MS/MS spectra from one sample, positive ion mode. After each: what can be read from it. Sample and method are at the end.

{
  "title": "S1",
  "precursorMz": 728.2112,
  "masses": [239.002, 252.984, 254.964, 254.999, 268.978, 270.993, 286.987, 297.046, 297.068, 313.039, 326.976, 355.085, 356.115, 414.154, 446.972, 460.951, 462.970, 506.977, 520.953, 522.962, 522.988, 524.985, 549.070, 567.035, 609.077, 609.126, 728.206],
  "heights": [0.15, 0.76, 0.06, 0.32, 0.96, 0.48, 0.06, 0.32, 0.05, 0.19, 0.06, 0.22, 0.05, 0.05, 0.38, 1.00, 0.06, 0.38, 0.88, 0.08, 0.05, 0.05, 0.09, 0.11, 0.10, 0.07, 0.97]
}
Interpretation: Unknown. tR 6.5 min.

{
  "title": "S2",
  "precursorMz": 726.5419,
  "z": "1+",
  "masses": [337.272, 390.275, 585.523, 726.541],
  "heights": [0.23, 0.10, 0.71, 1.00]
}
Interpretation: Lipid PE O-36:4 (C41H76NO7P, [M+H]+); chains and positions are not fixed. tR 6.8 min.
Assigned peaks: 337.272 C21H37O3+ | 390.275 C20H41NO4P+ | 585.523 C39H69O3+ | 726.541 C41H77NO7P+ (precursor)

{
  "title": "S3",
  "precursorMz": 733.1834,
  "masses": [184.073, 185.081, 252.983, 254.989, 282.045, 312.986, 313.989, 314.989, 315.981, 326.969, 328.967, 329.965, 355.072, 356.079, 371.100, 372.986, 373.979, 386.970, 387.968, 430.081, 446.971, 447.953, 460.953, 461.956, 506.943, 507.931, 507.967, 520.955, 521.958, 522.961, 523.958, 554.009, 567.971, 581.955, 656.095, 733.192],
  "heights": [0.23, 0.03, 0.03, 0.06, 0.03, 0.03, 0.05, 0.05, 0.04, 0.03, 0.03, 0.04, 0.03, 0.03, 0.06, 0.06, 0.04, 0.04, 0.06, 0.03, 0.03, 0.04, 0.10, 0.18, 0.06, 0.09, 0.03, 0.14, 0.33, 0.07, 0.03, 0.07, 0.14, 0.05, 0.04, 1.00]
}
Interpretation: Not annotated. tR 6.8 min.

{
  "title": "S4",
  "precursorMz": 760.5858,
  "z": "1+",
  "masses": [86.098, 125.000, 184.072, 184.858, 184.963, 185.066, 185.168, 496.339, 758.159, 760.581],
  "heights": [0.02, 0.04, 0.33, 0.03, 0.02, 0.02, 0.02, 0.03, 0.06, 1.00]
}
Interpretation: [M+H]+ of PC 34:1, C42H82NO8P (rule-based lipid annotation). tR 6.8 min.
Assigned peaks: 125.000 C2H6O4P+ | 184.072 C9H12O4+• | 496.339 C24H51NO7P+ | 760.581 C42H83NO8P+ (precursor)

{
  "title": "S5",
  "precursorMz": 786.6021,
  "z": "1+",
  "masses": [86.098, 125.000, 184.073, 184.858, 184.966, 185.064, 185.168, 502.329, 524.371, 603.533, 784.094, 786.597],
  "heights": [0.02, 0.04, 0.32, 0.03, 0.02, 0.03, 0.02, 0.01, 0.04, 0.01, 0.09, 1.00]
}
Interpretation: [M+H]+ of PC 36:2, C44H84NO8P (rule-based lipid annotation). tR 6.9 min.
Assigned peaks: 86.098 C5H12N+ | 125.000 C2H6O4P+ | 184.073 C5H15NO4P+ | 502.329 C26H49NO6P+ | 524.371 C26H55NO7P+ | 603.533 C39H71O4+ | 786.597 C44H85NO8P+ (precursor)

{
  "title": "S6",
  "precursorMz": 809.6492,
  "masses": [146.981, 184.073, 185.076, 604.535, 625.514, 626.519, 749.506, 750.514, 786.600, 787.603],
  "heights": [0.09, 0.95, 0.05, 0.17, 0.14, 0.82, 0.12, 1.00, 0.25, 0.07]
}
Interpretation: No annotation. tR 7.0 min.

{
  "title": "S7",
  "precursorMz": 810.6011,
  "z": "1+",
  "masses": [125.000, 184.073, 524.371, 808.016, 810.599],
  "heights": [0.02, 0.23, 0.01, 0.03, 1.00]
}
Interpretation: Lipid: PC 38:4 (C46H84NO8P, [M+H]+). tR 7.0 min.
Assigned peaks: 125.000 C2H6O4P+ | 184.073 C5H15NO4P+ | 524.371 C26H55NO7P+ | 810.599 C46H85NO8P+ (precursor)

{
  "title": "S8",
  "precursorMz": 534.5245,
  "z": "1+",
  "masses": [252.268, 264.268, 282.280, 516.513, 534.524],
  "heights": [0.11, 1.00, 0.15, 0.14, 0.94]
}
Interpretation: Composition C35H68NO2+; not identified further. Class: Sphingolipids. tR 7.1 min.
Assigned peaks: 252.268 C17H34N+ | 264.268 C18H34N+ | 282.280 C18H36NO+ | 516.513 C35H66NO+ | 534.524 C35H68NO2+ (precursor)

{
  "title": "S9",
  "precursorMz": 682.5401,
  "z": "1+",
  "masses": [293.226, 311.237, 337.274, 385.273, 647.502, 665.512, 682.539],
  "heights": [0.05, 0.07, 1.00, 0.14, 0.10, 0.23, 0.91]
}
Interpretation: Level 3: DG 18:2_22:6 | C43H68O5 | [M+NH4]+. tR 7.1 min.
Assigned peaks: 293.226 C22H29+ | 311.237 C22H31O+ | 337.274 C21H37O3+ | 385.273 C25H37O3+ | 647.502 C43H67O4+ | 665.512 C43H69O5+ | 682.539 C43H72NO5+ (precursor)

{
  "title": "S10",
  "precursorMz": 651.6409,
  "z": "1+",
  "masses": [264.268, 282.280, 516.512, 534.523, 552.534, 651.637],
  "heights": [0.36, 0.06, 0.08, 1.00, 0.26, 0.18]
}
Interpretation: Lipid Cer 41:2;O2 (C41H79NO3, [M+NH4]+); chains and positions are not fixed. tR 7.1 min.
Assigned peaks: 264.268 C18H34N+ | 282.280 C18H36NO+ | 534.523 C35H68NO2+ | 552.534 C35H70NO3+ | 651.637 C41H83N2O3+ (precursor)

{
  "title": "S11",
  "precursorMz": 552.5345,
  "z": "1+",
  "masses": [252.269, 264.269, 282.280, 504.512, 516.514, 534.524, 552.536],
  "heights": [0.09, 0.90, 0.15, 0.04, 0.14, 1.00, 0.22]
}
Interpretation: [M+H]+ of Cer 18:1;O2/17:0, C35H69NO3 (rule-based lipid annotation). Possibly an in-source product of S10. tR 7.2 min.
Assigned peaks: 252.269 C17H34N+ | 264.269 C18H34N+ | 282.280 C18H36NO+ | 504.512 C34H66NO+ | 516.514 C35H66NO+ | 534.524 C35H68NO2+ | 552.536 C35H70NO3+ (precursor)

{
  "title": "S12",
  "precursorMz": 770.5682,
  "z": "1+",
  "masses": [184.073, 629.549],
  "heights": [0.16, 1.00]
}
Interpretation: Composition C43H81NO8P+; not identified further. tR 7.2 min.
Assigned peaks: 184.073 C5H15NO4P+ | 629.549 C41H73O4+

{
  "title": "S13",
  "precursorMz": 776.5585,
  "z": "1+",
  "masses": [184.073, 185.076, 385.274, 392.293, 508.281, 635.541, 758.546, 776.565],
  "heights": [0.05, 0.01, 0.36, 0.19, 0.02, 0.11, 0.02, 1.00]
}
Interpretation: Composition C45H79NO7P+; not identified further. tR 7.2 min.
Assigned peaks: 184.073 C5H15NO4P+ | 392.293 C20H43NO4P+ | 508.281 C27H43NO6P+ | 635.541 C43H71O3+ | 758.546 C45H77NO6P+ | 776.565 C45H79NO7P+ (precursor)

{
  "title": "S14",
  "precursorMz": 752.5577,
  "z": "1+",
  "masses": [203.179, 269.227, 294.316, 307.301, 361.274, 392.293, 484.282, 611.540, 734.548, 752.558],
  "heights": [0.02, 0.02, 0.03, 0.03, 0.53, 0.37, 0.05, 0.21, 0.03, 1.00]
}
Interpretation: Lipid PE O-38:5 (C43H78NO7P, [M+H]+); chains and positions are not fixed. tR 7.3 min.
Assigned peaks: 203.179 C15H23+ | 269.227 C20H29+ | 294.316 C20H40N+ | 307.301 C21H39O+ | 361.274 C23H37O3+ | 484.282 C25H43NO6P+ | 611.540 C41H71O3+ | 734.548 C43H77NO6P+ | 752.558 C43H79NO7P+ (precursor)

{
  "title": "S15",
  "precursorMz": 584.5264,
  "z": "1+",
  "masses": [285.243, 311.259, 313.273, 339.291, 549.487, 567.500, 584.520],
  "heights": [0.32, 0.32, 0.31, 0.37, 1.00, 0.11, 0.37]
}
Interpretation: Fragments are those of a diacylglycerol. Mass fits DG 32:1, C35H66O5, as [M+NH4]+. tR 7.4 min.
Assigned peaks: 285.243 C17H33O3+ | 311.259 C19H35O3+ | 313.273 C19H37O3+ | 339.291 C21H39O3+ | 549.487 C35H65O4+ | 567.500 C35H67O5+ | 584.520 C35H70NO5+ (precursor)

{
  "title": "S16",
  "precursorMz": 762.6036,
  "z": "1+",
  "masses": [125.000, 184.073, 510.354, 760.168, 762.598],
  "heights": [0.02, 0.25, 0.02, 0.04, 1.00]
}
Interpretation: [M+H]+ of PC 34:0, C42H84NO8P (rule-based lipid annotation). tR 7.4 min.
Assigned peaks: 125.000 C2H6O4P+ | 184.073 C5H15NO4P+ | 510.354 C25H53NO7P+ | 762.598 C42H85NO8P+ (precursor)

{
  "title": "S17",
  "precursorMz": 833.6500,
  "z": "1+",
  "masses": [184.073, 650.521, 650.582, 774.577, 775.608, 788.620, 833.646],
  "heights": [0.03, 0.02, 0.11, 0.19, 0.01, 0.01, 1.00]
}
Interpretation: Lipid SM 42:3;O2 (C47H91N2O6P, [M+Na]+); chains and positions are not fixed. tR 7.5 min.
Assigned peaks: 774.577 C44H82NNaO6P+ | 833.646 C47H91N2NaO6P+ (precursor)

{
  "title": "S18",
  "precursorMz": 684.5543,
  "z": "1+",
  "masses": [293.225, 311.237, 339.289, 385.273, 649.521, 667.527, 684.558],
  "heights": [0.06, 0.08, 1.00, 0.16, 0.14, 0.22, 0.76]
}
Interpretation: Fragments are those of a diacylglycerol. Mass fits DG 18:1_22:6, C43H70O5, as [M+NH4]+. tR 7.5 min.
Assigned peaks: 311.237 C22H31O+ | 339.289 C21H39O3+ | 385.273 C25H37O3+ | 649.521 C43H69O4+ | 667.527 C43H71O5+ | 684.558 C43H74NO5+ (precursor)

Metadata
Run details: run type: pooled QC
Dataset: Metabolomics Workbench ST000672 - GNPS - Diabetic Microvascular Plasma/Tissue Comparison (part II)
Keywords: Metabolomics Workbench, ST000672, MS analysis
